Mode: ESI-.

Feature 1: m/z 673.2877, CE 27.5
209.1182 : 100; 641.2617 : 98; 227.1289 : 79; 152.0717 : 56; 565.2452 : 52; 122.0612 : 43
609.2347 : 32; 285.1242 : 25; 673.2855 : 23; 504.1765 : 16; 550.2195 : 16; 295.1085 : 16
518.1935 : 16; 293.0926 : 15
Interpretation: C36H41N4O9-; most likely C36H42N4O9 as [M-H]-. No structure assigned. Class: Tetrapyrroles and derivatives. Estimated probability 0.97.
Peaks: 122.0612 = C7H8NO- | 152.0717 = C8H10NO2- | 209.1182 = C12H17O3- | 227.1289 = C12H19O4- | 285.1242 = C16H17N2O3- | 293.0926 = C17H13N2O3- | 295.1085 = C17H15N2O3- | 504.1765 = C27H26N3O7- | 518.1935 = C28H28N3O7- | 550.2195 = C29H32N3O8- | 609.2347 = C34H33N4O7- loss of C2H8O2 | 641.2617 = C35H37N4O8- loss of CH4O | 673.2855 = C36H41N4O9- precursor

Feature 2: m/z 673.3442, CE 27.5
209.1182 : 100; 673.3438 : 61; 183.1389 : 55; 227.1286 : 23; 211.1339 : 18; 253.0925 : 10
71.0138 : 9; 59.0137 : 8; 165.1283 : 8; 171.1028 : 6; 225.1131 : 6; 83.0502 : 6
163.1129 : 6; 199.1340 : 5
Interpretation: The ion is C33H53O14-. Estimated probability 0.97.
Peaks: 59.0137 = C2H3O2- | 71.0138 = C3H3O2- | 83.0502 = C5H7O- | 163.1129 = C11H15O- | 165.1283 = C11H17O- | 171.1028 = C9H15O3- | 183.1389 = C11H19O2- | 199.1340 = C11H19O3- | 209.1182 = C12H17O3- | 211.1339 = C12H19O3- | 225.1131 = C12H17O4- | 227.1286 = C12H19O4- | 253.0925 = C9H17O8- | 673.3438 = C33H53O14- precursor

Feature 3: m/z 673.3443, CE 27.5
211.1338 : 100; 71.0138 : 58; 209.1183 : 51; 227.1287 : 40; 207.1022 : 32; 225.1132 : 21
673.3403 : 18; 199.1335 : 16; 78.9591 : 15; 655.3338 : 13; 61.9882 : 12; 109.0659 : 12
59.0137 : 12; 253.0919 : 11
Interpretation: The ion is C33H53O14-. Estimated probability 0.93.
Peaks: 59.0137 = C2H3O2- | 71.0138 = C3H3O2- | 109.0659 = C7H9O- | 199.1335 = C11H19O3- | 207.1022 = C12H15O3- | 209.1183 = C12H17O3- | 211.1338 = C12H19O3- | 225.1132 = C12H17O4- | 227.1287 = C12H19O4- | 655.3338 = C33H51O13- loss of H2O | 673.3403 = C33H53O14- precursor

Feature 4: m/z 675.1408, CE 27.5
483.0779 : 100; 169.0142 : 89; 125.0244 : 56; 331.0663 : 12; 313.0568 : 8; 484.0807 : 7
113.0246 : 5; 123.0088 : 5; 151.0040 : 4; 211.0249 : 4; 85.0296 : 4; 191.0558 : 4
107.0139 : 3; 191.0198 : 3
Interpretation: C27H31O20-; most likely C26H30O18 as [M+HCOO]-. No structure assigned. Estimated probability 0.80.
Peaks: 113.0246 = C5H5O3- | 125.0244 = C6H5O3- | 169.0142 = C7H5O5- | 211.0249 = C9H7O6- | 313.0568 = C13H13O9- | 331.0663 = C13H15O10- | 483.0779 = C20H19O14-

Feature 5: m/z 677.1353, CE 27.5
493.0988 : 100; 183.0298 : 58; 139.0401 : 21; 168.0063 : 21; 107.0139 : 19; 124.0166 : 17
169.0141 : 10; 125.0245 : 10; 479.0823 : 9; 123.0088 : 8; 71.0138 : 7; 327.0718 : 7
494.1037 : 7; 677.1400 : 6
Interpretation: The ion is C30H29O18-. Estimated probability 0.99.
Peaks: 71.0138 = C3H3O2- | 124.0166 = C6H4O3-• | 125.0245 = C6H5O3- | 139.0401 = C7H7O3- | 168.0063 = C7H4O5-• | 169.0141 = C7H5O5- | 183.0298 = C8H7O5- | 327.0718 = C14H15O9- | 479.0823 = C21H19O13- | 493.0988 = C22H21O13- | 677.1400 = C30H29O18- precursor

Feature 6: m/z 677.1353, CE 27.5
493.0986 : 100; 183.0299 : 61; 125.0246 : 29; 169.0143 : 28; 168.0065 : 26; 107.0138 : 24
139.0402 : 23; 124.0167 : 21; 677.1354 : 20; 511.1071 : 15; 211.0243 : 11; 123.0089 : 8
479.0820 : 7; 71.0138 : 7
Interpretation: The ion is C30H29O18-. Class: Tannins. Estimated probability 0.99.
Peaks: 71.0138 = C3H3O2- | 124.0167 = C6H4O3-• | 125.0246 = C6H5O3- | 139.0402 = C7H7O3- | 168.0065 = C7H4O5-• | 169.0143 = C7H5O5- | 183.0299 = C8H7O5- | 211.0243 = C9H7O6- | 479.0820 = C21H19O13- | 493.0986 = C22H21O13- | 677.1354 = C30H29O18- precursor

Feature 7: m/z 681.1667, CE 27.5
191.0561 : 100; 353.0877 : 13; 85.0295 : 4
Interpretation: Tentative composition C30H33O18-. Estimated probability 0.78.
Peaks: 85.0295 = C4H5O2- | 191.0561 = C7H11O6- | 353.0877 = C16H17O9-

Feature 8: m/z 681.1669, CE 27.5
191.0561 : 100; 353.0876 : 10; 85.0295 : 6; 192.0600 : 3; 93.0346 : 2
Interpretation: Tentative composition C30H33O18-. Estimated probability 0.78.
Peaks: 85.0295 = C4H5O2- | 191.0561 = C7H11O6- | 353.0876 = C16H17O9-

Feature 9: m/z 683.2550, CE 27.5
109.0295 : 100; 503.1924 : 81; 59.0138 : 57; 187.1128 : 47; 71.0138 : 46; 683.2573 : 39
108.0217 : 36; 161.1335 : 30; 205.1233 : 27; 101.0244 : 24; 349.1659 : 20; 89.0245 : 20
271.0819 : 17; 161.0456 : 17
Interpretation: C32H43O16-; most likely C32H44O16 as [M-H]-. No structure assigned. Estimated probability 0.98.
Peaks: 59.0138 = C2H3O2- | 71.0138 = C3H3O2- | 89.0245 = C3H5O3- | 101.0244 = C4H5O3- | 108.0217 = C6H4O2-• | 109.0295 = C6H5O2- | 161.0456 = C6H9O5- | 161.1335 = C12H17- | 187.1128 = C13H15O- | 205.1233 = C13H17O2- | 271.0819 = C12H15O7- | 349.1659 = C19H25O6- | 503.1924 = C26H31O10- | 683.2573 = C32H43O16- precursor

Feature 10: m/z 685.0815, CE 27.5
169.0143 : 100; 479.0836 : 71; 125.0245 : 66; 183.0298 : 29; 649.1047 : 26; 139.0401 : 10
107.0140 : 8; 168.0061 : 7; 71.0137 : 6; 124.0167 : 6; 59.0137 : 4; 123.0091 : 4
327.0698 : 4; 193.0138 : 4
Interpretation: C28H26ClO18-; most likely C28H26O18 as [M+Cl]-. No structure assigned. Estimated probability 0.98.
Candidates for C28H26O18 [M+Cl]-, with the chance of each: 0.05 COc1cc(C(=O)OCC2OC(OC(=O)c3cc(O)c(O)c(O)c3)C(OC(=O)c3cc(O)c(O)c(O)c3)C(O)C2O)cc(O)c1O (in silico) | 0.05 COc1cc(C(=O)OC2C(OC(=O)c3cc(O)c(O)c(O)c3)OC(COC(=O)c3cc(O)c(O)c(O)c3)C(O)C2O)cc(O)c1O (in silico) | 0.90 other
Peaks: 59.0137 = C2H3O2- | 71.0137 = C3H3O2- | 125.0245 = C6H5O3- | 139.0401 = C7H7O3- | 169.0143 = C7H5O5- | 183.0298 = C8H7O5- | 479.0836 = C21H19O13- | 649.1047 = C28H25O18- loss of HCl

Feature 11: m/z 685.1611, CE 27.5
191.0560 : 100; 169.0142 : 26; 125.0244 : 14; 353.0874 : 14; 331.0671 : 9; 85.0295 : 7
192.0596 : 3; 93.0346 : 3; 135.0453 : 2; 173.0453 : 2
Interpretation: C29H33O19-; most likely C29H34O19 as [M-H]-. No structure assigned. Estimated probability 0.81.
Peaks: 85.0295 = C4H5O2- | 125.0244 = C6H5O3- | 169.0142 = C7H5O5- | 191.0560 = C7H11O6- | 331.0671 = C13H15O10- | 353.0874 = C16H17O9-

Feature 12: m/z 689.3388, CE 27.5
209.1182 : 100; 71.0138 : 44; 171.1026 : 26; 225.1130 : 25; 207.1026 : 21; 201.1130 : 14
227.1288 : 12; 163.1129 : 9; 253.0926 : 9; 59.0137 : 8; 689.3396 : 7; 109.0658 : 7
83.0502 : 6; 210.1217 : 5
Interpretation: Tentative composition C33H53O15-. Estimated probability 0.81.
Peaks: 59.0137 = C2H3O2- | 71.0138 = C3H3O2- | 83.0502 = C5H7O- | 109.0658 = C7H9O- | 163.1129 = C11H15O- | 171.1026 = C9H15O3- | 201.1130 = C10H17O4- | 207.1026 = C12H15O3- | 209.1182 = C12H17O3- | 225.1130 = C12H17O4- | 227.1288 = C12H19O4- | 253.0926 = C9H17O8- | 689.3396 = C33H53O15- precursor

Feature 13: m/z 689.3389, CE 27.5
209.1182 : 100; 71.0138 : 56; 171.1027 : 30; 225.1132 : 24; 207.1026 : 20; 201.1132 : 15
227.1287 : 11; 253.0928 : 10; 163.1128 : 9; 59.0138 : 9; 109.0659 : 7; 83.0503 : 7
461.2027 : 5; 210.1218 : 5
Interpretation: Tentative composition C33H53O15-. Estimated probability 0.81.
Peaks: 59.0138 = C2H3O2- | 71.0138 = C3H3O2- | 83.0503 = C5H7O- | 109.0659 = C7H9O- | 163.1128 = C11H15O- | 171.1027 = C9H15O3- | 201.1132 = C10H17O4- | 207.1026 = C12H15O3- | 209.1182 = C12H17O3- | 225.1132 = C12H17O4- | 227.1287 = C12H19O4- | 253.0928 = C9H17O8- | 461.2027 = C21H33O11-

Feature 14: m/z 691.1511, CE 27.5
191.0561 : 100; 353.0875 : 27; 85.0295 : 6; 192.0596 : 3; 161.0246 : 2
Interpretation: C31H31O18-; most likely C31H32O18 as [M-H]-. No structure assigned. Class: Organooxygen compounds. Estimated probability 0.96.
Peaks: 85.0295 = C4H5O2- | 191.0561 = C7H11O6- | 353.0875 = C16H17O9-

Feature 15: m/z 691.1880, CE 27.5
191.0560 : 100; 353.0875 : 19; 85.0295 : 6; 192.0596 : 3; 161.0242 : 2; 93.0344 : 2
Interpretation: C32H35O17-; most likely C32H36O17 as [M-H]-. No structure assigned. Estimated probability 0.95.
Peaks: 85.0295 = C4H5O2- | 191.0560 = C7H11O6- | 353.0875 = C16H17O9-

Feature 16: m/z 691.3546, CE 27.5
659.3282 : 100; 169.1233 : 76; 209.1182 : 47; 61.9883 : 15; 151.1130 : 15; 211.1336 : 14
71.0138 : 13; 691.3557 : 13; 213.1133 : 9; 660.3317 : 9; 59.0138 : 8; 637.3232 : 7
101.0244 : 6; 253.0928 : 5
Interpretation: The ion is C33H55O15-. Estimated probability 0.93.
Peaks: 59.0138 = C2H3O2- | 71.0138 = C3H3O2- | 101.0244 = C4H5O3- | 151.1130 = C10H15O- | 169.1233 = C10H17O2- | 209.1182 = C12H17O3- | 211.1336 = C12H19O3- | 213.1133 = C11H17O4- | 253.0928 = C9H17O8- | 637.3232 = C33H49O12- loss of 3 H2O | 659.3282 = C32H51O14- loss of CH4O | 691.3557 = C33H55O15- precursor

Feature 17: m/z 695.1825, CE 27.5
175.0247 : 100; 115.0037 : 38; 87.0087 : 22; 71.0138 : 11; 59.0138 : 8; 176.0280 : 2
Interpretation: Tentative composition C31H35O18-. Estimated probability 0.81.
Peaks: 59.0138 = C2H3O2- | 71.0138 = C3H3O2- | 87.0087 = C3H3O3- | 115.0037 = C4H3O4- | 175.0247 = C6H7O6-

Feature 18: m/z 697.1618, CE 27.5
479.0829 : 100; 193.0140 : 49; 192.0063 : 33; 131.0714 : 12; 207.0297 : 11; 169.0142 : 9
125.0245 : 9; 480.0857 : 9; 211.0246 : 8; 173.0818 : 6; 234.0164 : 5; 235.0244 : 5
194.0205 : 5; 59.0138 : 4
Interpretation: C30H33O19-; most likely C30H34O19 as [M-H]-. No structure assigned. Estimated probability 0.76.
Peaks: 59.0138 = C2H3O2- | 125.0245 = C6H5O3- | 131.0714 = C6H11O3- | 169.0142 = C7H5O5- | 173.0818 = C8H13O4- | 193.0140 = C9H5O5- | 207.0297 = C10H7O5- | 211.0246 = C9H7O6- | 235.0244 = C11H7O6- | 479.0829 = C21H19O13-

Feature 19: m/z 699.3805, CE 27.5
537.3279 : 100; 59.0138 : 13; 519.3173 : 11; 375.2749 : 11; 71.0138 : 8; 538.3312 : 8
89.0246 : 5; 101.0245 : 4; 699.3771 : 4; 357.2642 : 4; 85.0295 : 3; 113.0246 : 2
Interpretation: C32H59O16-; most likely C32H60O16 as [M-H]-. No structure assigned. Estimated probability 0.98.
Peaks: 59.0138 = C2H3O2- | 71.0138 = C3H3O2- | 89.0246 = C3H5O3- | 101.0245 = C4H5O3- | 357.2642 = C20H37O5- | 375.2749 = C20H39O6- | 519.3173 = C26H47O10- | 537.3279 = C26H49O11- | 699.3771 = C32H59O16- precursor

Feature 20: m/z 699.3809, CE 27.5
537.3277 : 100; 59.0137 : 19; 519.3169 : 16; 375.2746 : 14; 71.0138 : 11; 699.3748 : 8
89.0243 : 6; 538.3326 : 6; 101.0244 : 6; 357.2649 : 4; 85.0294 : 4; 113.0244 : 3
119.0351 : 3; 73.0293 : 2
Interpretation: C32H59O16-; most likely C32H60O16 as [M-H]-. No structure assigned. Estimated probability 0.98.
Peaks: 59.0137 = C2H3O2- | 71.0138 = C3H3O2- | 89.0243 = C3H5O3- | 101.0244 = C4H5O3- | 357.2649 = C20H37O5- | 375.2746 = C20H39O6- | 519.3169 = C26H47O10- | 537.3277 = C26H49O11- | 699.3748 = C32H59O16- precursor

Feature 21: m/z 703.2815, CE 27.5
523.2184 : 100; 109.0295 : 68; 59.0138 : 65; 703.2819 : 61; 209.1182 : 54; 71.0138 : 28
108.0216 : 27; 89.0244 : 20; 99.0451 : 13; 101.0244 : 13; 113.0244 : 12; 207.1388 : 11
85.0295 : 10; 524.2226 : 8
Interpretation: Tentative composition C32H47O17-. Estimated probability 0.57.
Peaks: 59.0138 = C2H3O2- | 71.0138 = C3H3O2- | 85.0295 = C4H5O2- | 89.0244 = C3H5O3- | 99.0451 = C5H7O2- | 101.0244 = C4H5O3- | 108.0216 = C6H4O2-• | 109.0295 = C6H5O2- | 113.0244 = C5H5O3- | 207.1388 = C13H19O2- | 209.1182 = C12H17O3- | 523.2184 = C26H35O11- | 703.2819 = C32H47O17- precursor

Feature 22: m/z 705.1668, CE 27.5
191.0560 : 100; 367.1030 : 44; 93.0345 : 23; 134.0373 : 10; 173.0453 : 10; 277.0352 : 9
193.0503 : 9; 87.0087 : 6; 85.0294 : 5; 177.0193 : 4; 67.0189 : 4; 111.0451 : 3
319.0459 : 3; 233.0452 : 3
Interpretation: C32H33O18-; most likely C32H34O18 as [M-H]-. No structure assigned. Estimated probability 0.85.
Peaks: 85.0294 = C4H5O2- | 87.0087 = C3H3O3- | 93.0345 = C6H5O- | 173.0453 = C7H9O5- | 177.0193 = C9H5O4- | 191.0560 = C7H11O6- | 193.0503 = C10H9O4- | 277.0352 = C13H9O7- | 367.1030 = C17H19O9-

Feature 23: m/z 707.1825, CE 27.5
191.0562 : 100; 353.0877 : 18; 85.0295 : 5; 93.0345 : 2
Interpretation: The ion is C32H35O18-. Class: Organooxygen compounds. Estimated probability 1.00.
Candidates for C16H18O9 [2M-H]-, with the chance of each: 0.30 Chlorogenic Acid, O=C(C=Cc1ccc(O)c(O)c1)OC1CC(O)(C(=O)O)CC(O)C1O | 0.70 other
Peaks: 85.0295 = C4H5O2- | 191.0562 = C7H11O6- | 353.0877 = C16H17O9-

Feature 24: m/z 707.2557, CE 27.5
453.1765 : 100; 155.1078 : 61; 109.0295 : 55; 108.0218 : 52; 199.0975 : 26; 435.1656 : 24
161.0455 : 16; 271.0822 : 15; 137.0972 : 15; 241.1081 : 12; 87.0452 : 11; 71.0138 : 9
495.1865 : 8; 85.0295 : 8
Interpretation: Tentative composition C34H43O16-. Estimated probability 0.83.
Peaks: 71.0138 = C3H3O2- | 85.0295 = C4H5O2- | 87.0452 = C4H7O2- | 108.0218 = C6H4O2-• | 109.0295 = C6H5O2- | 137.0972 = C9H13O- | 155.1078 = C9H15O2- | 161.0455 = C6H9O5- | 199.0975 = C10H15O4- | 241.1081 = C12H17O5- | 271.0822 = C12H15O7- | 435.1656 = C22H27O9- | 453.1765 = C22H29O10- | 495.1865 = C24H31O11-

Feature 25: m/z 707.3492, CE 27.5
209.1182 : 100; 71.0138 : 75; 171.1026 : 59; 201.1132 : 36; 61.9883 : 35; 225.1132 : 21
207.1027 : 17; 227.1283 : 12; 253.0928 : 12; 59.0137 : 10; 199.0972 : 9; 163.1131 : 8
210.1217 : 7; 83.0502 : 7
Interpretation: The ion is C33H55O16-. Estimated probability 0.93.
Peaks: 59.0137 = C2H3O2- | 71.0138 = C3H3O2- | 83.0502 = C5H7O- | 163.1131 = C11H15O- | 171.1026 = C9H15O3- | 199.0972 = C10H15O4- | 201.1132 = C10H17O4- | 207.1027 = C12H15O3- | 209.1182 = C12H17O3- | 225.1132 = C12H17O4- | 227.1283 = C12H19O4- | 253.0928 = C9H17O8-

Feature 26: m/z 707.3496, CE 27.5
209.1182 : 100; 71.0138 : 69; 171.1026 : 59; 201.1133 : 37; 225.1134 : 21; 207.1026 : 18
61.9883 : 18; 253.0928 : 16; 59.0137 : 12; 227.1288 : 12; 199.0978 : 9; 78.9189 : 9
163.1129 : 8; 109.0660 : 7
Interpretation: The ion is C33H55O16-. Estimated probability 0.93.
Peaks: 59.0137 = C2H3O2- | 71.0138 = C3H3O2- | 109.0660 = C7H9O- | 163.1129 = C11H15O- | 171.1026 = C9H15O3- | 199.0978 = C10H15O4- | 201.1133 = C10H17O4- | 207.1026 = C12H15O3- | 209.1182 = C12H17O3- | 225.1134 = C12H17O4- | 227.1288 = C12H19O4- | 253.0928 = C9H17O8-

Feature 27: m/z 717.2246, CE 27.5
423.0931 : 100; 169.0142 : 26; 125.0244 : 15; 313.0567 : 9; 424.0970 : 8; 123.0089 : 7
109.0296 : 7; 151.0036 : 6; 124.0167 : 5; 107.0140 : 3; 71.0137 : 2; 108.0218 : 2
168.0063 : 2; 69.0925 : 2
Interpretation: Tentative composition C31H41O19-. Estimated probability 0.83.
Peaks: 109.0296 = C6H5O2- | 125.0244 = C6H5O3- | 169.0142 = C7H5O5- | 313.0567 = C13H13O9- | 423.0931 = C19H19O11-

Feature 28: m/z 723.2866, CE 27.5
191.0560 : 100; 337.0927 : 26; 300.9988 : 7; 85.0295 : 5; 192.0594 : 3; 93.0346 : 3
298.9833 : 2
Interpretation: Ion C35H47O16-; neutral C35H48O16, RDBE 12; structure open.
Peaks: 85.0295 = C4H5O2- | 191.0560 = C7H11O6- | 337.0927 = C16H17O8-

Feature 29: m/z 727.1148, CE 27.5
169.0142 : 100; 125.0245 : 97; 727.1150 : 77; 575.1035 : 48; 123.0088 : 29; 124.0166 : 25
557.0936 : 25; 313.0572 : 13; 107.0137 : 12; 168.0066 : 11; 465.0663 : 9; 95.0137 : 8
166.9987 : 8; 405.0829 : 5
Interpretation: The ion is C33H27O19-. Estimated probability 1.00.
Peaks: 95.0137 = C5H3O2- | 124.0166 = C6H4O3-• | 125.0245 = C6H5O3- | 168.0066 = C7H4O5-• | 169.0142 = C7H5O5- | 313.0572 = C13H13O9- | 405.0829 = C19H17O10- | 465.0663 = C20H17O13- | 557.0936 = C26H21O14- | 575.1035 = C26H23O15- | 727.1150 = C33H27O19- precursor

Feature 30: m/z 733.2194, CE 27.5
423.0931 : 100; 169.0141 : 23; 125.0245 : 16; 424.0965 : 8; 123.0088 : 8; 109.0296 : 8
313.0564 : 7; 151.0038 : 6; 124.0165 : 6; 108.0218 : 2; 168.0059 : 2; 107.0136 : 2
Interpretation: Tentative composition C31H41O20-. Estimated probability 0.87.
Peaks: 109.0296 = C6H5O2- | 125.0245 = C6H5O3- | 169.0141 = C7H5O5- | 313.0564 = C13H13O9- | 423.0931 = C19H19O11-

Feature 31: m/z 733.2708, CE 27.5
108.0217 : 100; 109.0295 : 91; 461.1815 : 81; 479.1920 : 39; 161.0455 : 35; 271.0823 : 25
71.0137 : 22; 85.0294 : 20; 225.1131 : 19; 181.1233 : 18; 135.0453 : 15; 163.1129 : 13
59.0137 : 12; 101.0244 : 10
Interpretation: Tentative composition C36H45O16-. Estimated probability 0.85.
Peaks: 59.0137 = C2H3O2- | 71.0137 = C3H3O2- | 85.0294 = C4H5O2- | 101.0244 = C4H5O3- | 108.0217 = C6H4O2-• | 109.0295 = C6H5O2- | 135.0453 = C8H7O2- | 161.0455 = C6H9O5- | 163.1129 = C11H15O- | 181.1233 = C11H17O2- | 225.1131 = C12H17O4- | 271.0823 = C12H15O7- | 461.1815 = C24H29O9- | 479.1920 = C24H31O10-

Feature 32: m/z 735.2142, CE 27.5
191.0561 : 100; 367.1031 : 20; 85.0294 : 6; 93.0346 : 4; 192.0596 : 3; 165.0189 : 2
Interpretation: The ion is C34H39O18-. Estimated probability 1.00.
Candidates for C17H20O9 [2M-H]-, with the chance of each: 0.30 3-O-Feruloylquinic acid, COc1cc(C=CC(=O)OC2CC(O)(C(=O)O)CC(O)C2O)ccc1O | 0.18 4-Feruloylquinic acid, COc1cc(C=CC(=O)OC2C(O)CC(O)(C(=O)O)CC2O)ccc1O | 0.52 other
Peaks: 85.0294 = C4H5O2- | 191.0561 = C7H11O6- | 367.1031 = C17H19O9-

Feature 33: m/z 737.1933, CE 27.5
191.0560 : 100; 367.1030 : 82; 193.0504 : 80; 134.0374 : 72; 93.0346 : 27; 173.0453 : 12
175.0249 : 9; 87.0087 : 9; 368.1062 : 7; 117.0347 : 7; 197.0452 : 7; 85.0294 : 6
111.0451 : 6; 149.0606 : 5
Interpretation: Tentative composition C33H37O19-. Estimated probability 0.89.
Peaks: 85.0294 = C4H5O2- | 87.0087 = C3H3O3- | 93.0346 = C6H5O- | 111.0451 = C6H7O2- | 117.0347 = C8H5O- | 134.0374 = C8H6O2-• | 149.0606 = C9H9O2- | 173.0453 = C7H9O5- | 175.0249 = C6H7O6- | 191.0560 = C7H11O6- | 193.0504 = C10H9O4- | 197.0452 = C9H9O5- | 367.1030 = C17H19O9-

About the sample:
Source given for the study: Bergenia purpurascens
Acquired on: Q Exactive
Title: Reference metabolome of Bergenia purpurascens, several tissues, redundant spectra removed
